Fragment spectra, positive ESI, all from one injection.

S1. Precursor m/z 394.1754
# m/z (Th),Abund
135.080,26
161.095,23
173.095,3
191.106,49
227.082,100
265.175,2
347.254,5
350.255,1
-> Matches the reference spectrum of Bisphenol A (3-chloro-2-hydroxypropyl) glycidyl ether. Formula C21H25ClO4, ion [M+NH4]+, structure CC(C)(c1ccc(OCC(O)CCl)cc1)c1ccc(OCC2CO2)cc1. Isomers are not excluded. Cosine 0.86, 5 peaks. tR 11.0 min.
Peak formulas, by exact mass: 227.082 = C12H16ClO2+ from *C(C)(C)c1ccc(OCC(O)CCl)cc1 | 191.106 = C12H15O2+ from *C(C)(C)c1ccc(OCC2CO2)cc1 | 173.095 = C12H13O+ | 161.095 = C11H13O+ | 135.080 = C9H11O+

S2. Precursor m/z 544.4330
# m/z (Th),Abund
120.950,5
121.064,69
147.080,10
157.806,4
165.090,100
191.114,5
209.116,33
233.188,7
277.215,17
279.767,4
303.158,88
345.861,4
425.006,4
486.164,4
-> Ion formula C34H58NO4+; adduct and structure open. tR 31.6 min.
Peak formulas, by exact mass: 303.158 = C18H23O4+ | 277.215 = C18H29O2+ | 233.188 = C16H25O+ | 209.116 = C12H17O3+ | 165.090 = C10H13O2+ | 147.080 = C10H11O+ | 121.064 = C8H9O+

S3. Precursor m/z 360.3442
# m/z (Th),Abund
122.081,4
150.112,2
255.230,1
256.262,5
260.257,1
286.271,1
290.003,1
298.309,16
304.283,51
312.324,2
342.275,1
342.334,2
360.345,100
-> Ion formula C21H46NO3+; adduct and structure open. tR 19.9 min.
Chance of each structure for C21H45NO3 [M+H]+: CCCCCCCCCCCCCCCCC[N+]([O-])(CCO)CCO (in silico), p=0.12 | none of these, p=0.88
Peak formulas, by exact mass: 360.345 = C21H46NO3+ precursor | 304.283 = C17H38NO3+ (C4H8 lost) | 298.309 = C19H40NO+ (C2H6O2 lost) | 256.262 = C16H34NO+ (C5H12O2 lost) | 122.081 = C4H12NO3+

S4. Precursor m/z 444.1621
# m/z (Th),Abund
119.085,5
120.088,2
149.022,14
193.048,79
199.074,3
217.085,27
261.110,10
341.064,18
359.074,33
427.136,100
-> Likely formula C23H22O8 ([M+NH4]+, ion C23H26NO8+). tR 11.1 min.
Chance of each structure for C23H22O8 [M+NH4]+: O=C1OCCCCCOC(=O)c2ccc(cc2)C(=O)OCCOC(=O)c2ccc1cc2 (in silico), p=0.10 | CC1(C)COC(=O)c2ccc(cc2)C(=O)OCCOC(=O)c2ccc(cc2)C(=O)OC1 (in silico), p=0.07 | none of these, p=0.83
Peak formulas, by exact mass: 427.136 = C23H23O8+ (NH3 lost) | 359.074 = C18H15O8+ (C5H11N lost) | 341.064 = C18H13O7+ (C5H13NO lost) | 261.110 = C15H17O4+ (C8H9NO4 lost) | 217.085 = C13H13O3+ | 193.048 = C10H9O4+ | 149.022 = C8H5O3+ | 119.085 = C9H11+

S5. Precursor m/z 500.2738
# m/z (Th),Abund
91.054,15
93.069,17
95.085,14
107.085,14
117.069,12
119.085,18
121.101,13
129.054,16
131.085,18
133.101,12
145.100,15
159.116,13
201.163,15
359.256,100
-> Fragments are those of a lysophosphatidylethanolamine. Mass fits LPE 20:5, C25H42NO7P, as [M+H]+. tR 13.9 min.
Peak formulas, by exact mass: 359.256 = C23H35O3+ (C2H8NO4P lost) | 201.163 = C15H21+ | 159.116 = C12H15+ | 145.100 = C11H13+ | 133.101 = C10H13+ | 131.085 = C10H11+ | 129.054 = C6H9O3+ | 121.101 = C9H13+ | 119.085 = C9H11+ | 117.069 = C9H9+ | 107.085 = C8H11+ | 95.085 = C7H11+ | 93.069 = C7H9+ | 91.054 = C7H7+

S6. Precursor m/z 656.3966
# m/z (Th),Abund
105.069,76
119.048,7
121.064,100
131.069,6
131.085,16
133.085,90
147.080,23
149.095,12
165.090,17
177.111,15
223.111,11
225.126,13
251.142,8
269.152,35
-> Likely formula C34H54O11 ([M+NH4]+, ion C34H58NO11+). tR 10.3 min.
Chance of each structure for C34H54O11 [M+NH4]+: CC(c1ccccc1)c1ccc(OCCOCCOCCOCCOCCOCCOCCOCCOCCOCCO)cc1 (in silico), p=0.08 | CC(c1ccccc1)c1ccccc1OCCOCCOCCOCCOCCOCCOCCOCCOCCOCCO (in silico), p=0.03 | none of these, p=0.89
Peak formulas, by exact mass: 269.152 = C18H21O2+ | 251.142 = C18H19O+ | 225.126 = C16H17O+ | 223.111 = C16H15O+ | 177.111 = C8H17O4+ | 165.090 = C10H13O2+ | 149.095 = C10H13O+ | 147.080 = C10H11O+ | 133.085 = C6H13O3+ | 131.085 = C10H11+ | 131.069 = C6H11O3+ | 121.064 = C8H9O+ | 119.048 = C8H7O+ | 105.069 = C8H9+

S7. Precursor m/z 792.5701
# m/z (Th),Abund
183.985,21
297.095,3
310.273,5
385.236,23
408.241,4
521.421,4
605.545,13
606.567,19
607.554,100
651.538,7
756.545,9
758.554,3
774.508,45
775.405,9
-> Ion formula C42H83NO10P+; adduct and structure open. Class: Glycerophospholipids. tR 25.6 min.
Peak formulas, by exact mass: 605.545 = C39H73O4+ (C3H10NO6P lost) | 385.236 = C24H33O4+ | 310.273 = C19H36NO2+

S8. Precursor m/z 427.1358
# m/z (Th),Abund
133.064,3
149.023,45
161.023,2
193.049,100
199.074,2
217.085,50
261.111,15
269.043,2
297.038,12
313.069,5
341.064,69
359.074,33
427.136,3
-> Tentative composition C23H23O8+. May be an in-source fragment of S4. tR 11.1 min.
Peak formulas, by exact mass: 427.136 = C23H23O8+ precursor | 359.074 = C18H15O8+ (C5H8 lost) | 341.064 = C18H13O7+ (C5H10O lost) | 313.069 = C17H13O6+ (C6H10O2 lost) | 297.038 = C16H9O6+ (C7H14O2 lost) | 261.111 = C15H17O4+ (C8H6O4 lost) | 217.085 = C13H13O3+ | 193.049 = C10H9O4+ | 149.023 = C8H5O3+

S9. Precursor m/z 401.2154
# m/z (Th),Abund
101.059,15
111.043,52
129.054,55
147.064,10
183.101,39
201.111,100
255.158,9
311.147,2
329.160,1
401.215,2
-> Ion formula C20H33O8+; adduct and structure open. Class: Carboxylic acids and derivatives. tR 9.5 min.
Peak formulas, by exact mass: 401.215 = C20H33O8+ precursor | 255.158 = C14H23O4+ (C6H10O4 lost) | 201.111 = C10H17O4+ | 183.101 = C10H15O3+ | 147.064 = C6H11O4+ | 129.054 = C6H9O3+ | 111.043 = C6H7O2+ | 101.059 = C5H9O2+

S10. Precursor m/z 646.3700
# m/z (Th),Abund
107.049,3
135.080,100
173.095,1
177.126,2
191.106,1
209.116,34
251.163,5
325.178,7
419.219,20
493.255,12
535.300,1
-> Likely formula C39H48O7 ([M+NH4]+, ion C39H52NO7+). Class: Benzene and substituted derivatives. tR 14.1 min.
Chance of each structure for C39H48O7 [M+NH4]+: CC(C)OCC(O)COc1ccc(C(C)(C)c2ccc(OCC(O)COc3ccc(C(C)(C)c4ccc(O)cc4)cc3)cc2)cc1 (in silico), p=0.14 | CC(C)Oc1ccc(C(C)(C)c2ccc(OCC(O)COc3ccc(C(C)(C)c4ccc(OCC(O)CO)cc4)cc3)cc2)cc1 (in silico), p=0.04 | none of these, p=0.82
Peak formulas, by exact mass: 493.255 = C30H37O6+ (C9H15NO lost) | 419.219 = C27H31O4+ | 325.178 = C21H25O3+ | 251.163 = C15H23O3+ | 209.116 = C12H17O3+ | 135.080 = C9H11O+

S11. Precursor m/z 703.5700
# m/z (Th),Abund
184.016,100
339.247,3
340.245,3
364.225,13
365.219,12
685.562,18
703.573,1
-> C39H80N2O6P+ fits the precursor and fragments; [M+H]+ of C39H79N2O6P. Structure not assigned. tR 58.4 min.
Peak formulas, by exact mass: 703.573 = C39H80N2O6P+ precursor | 685.562 = C39H78N2O5P+ (H2O lost) | 365.219 = C16H34N2O5P+ | 184.016 = C7H7NO3P+

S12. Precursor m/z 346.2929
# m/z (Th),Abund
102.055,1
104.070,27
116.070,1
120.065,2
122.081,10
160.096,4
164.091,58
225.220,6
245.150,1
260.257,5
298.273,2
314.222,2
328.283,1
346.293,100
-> Likely formula C19H39NO4 ([M+H]+, ion C19H40NO4+). tR 13.3 min.
Chance of each structure for C19H39NO4 [M+H]+: CCCCCCCCCCCCC[N+](CCO)(CCO)CC(=O)[O-] (in silico), p=0.15 | none of these, p=0.85
Peak formulas, by exact mass: 346.293 = C19H40NO4+ precursor | 260.257 = C15H34NO2+ (C4H6O2 lost) | 225.220 = C15H29O+ (C4H11NO3 lost) | 164.091 = C6H14NO4+ (C13H26 lost) | 160.096 = C7H14NO3+ (C12H26O lost) | 122.081 = C4H12NO3+ | 104.070 = C4H10NO2+

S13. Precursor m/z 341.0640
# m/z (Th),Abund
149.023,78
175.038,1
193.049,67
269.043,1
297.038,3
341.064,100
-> Ion formula C18H13O7+; adduct and structure open. tR 12.1 min.
Peak formulas, by exact mass: 341.064 = C18H13O7+ precursor | 193.049 = C10H9O4+ (C8H4O3 lost) | 149.023 = C8H5O3+ (C10H8O4 lost)

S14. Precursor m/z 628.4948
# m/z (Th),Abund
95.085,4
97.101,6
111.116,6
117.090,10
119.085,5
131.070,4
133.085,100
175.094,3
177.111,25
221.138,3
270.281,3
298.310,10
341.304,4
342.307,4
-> Likely formula C32H66O10 ([M+NH4]+, ion C32H70NO10+). tR 19.9 min.
Chance of each structure for C32H66O10 [M+NH4]+: CCCCCCCCCCCCCCOCCOCCOCCOCCOCCOCCOCCOCCOCCO, p=0.43 | none of these, p=0.57
Peak formulas, by exact mass: 298.310 = C19H40NO+ | 177.111 = C8H17O4+ | 133.085 = C6H13O3+ | 119.085 = C9H11+ | 117.090 = C6H13O2+ | 111.116 = C8H15+ | 97.101 = C7H13+

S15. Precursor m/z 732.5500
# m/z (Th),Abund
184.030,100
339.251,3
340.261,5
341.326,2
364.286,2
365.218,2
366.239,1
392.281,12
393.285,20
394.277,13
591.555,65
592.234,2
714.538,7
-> Tentative composition C40H79NO8P+. tR 54.4 min.
Peak formulas, by exact mass: 714.538 = C40H77NO7P+ (H2O lost) | 393.285 = C23H39NO4+•

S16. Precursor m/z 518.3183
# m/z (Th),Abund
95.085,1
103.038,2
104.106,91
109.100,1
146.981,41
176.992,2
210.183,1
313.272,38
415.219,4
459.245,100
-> C24H50NO7P, seen as [M+Na]+: LPC 16:0. The spectrum gives chain length, not branching or attachment site. Class: lysophosphatidylcholine. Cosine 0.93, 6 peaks. tR 17.8 min.
Peak formulas, by exact mass: 459.245 = C21H41NaO7P+ (C3H9N lost) | 415.219 = C19H37NaO6P+ (C5H13NO lost) | 313.272 = C19H37O3+ | 176.992 = C3H7NaO5P+ | 146.981 = C2H5NaO4P+ | 109.100 = C8H13+ | 104.106 = C5H14NO+ | 95.085 = C7H11+

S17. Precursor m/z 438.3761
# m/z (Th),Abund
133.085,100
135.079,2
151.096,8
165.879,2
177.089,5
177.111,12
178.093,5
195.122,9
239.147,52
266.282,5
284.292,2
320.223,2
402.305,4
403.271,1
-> Likely formula C23H48O6 ([M+NH4]+, ion C23H52NO6+). Class: Organooxygen compounds. tR 18.9 min.
Chance of each structure for C23H48O6 [M+NH4]+: CCCCCCCCCCCC(C)OCCOCCOCCOCCOCCO (in silico), p=0.14 | 2-[2-[2-[2-(2-tridecoxyethoxy)ethoxy]ethoxy]ethoxy]ethanol, CCCCCCCCCCCCCOCCOCCOCCOCCOCCO, p=0.10 | none of these, p=0.76
Peak formulas, by exact mass: 239.147 = C10H23O6+ (C13H29N lost) | 195.122 = C8H19O5+ | 151.096 = C6H15O4+

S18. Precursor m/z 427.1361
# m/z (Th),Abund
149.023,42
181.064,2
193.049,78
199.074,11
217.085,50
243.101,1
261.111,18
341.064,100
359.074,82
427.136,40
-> Tentative composition C23H23O8+. tR 12.2 min.
Peak formulas, by exact mass: 427.136 = C23H23O8+ precursor | 359.074 = C18H15O8+ (C5H8 lost) | 341.064 = C18H13O7+ (C5H10O lost) | 261.111 = C15H17O4+ (C8H6O4 lost) | 217.085 = C13H13O3+ | 199.074 = C13H11O2+ | 193.049 = C10H9O4+ | 149.023 = C8H5O3+

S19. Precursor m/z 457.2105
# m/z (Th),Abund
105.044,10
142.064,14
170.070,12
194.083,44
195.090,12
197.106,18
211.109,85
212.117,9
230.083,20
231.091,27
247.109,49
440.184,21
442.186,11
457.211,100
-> Sudan Black B, C29H24N6, [M+H]+, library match (level 2). SMILES CC1(C)Nc2cccc3c(N=Nc4ccc(N=Nc5ccccc5)c5ccccc45)ccc(c23)N1. tR 20.6 min.
Peak formulas, by exact mass: 457.211 = C29H25N6+ precursor | 442.186 = C28H22N6+• | 440.184 = C29H22N5+ (NH3 lost) | 247.109 = C16H13N3+• | 231.091 = C16H11N2+ from *c1ccc(N=Nc2ccccc2)c2ccccc12 | 230.083 = C16H10N2+• | 212.117 = C13H14N3+ | 211.109 = C13H13N3+• | 197.106 = C13H13N2+ from *c1ccc2c3c(cccc13)NC(C)(C)N2 | 195.090 = C13H11N2+ | 194.083 = C13H10N2+• | 170.070 = C10H8N3+ | 142.064 = C10H8N+ | 105.044 = C6H5N2+ from *N=Nc1ccccc1

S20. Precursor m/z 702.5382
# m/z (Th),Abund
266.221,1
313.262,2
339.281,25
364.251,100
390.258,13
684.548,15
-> Ion formula C39H77NO7P+; adduct and structure open. tR 47.9 min.

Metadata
Organism: Homo sapiens
Acquired on: LTQ Orbitrap Velos
Preparation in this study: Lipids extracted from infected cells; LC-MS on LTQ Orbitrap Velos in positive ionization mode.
This injection: strain: 2B4; method: lipidomics, positive ionization, LTQ Orbitrap Velos; material: cells; treatment: mock infection; time: 48 h post-infection; dose: MOI 5
Dataset: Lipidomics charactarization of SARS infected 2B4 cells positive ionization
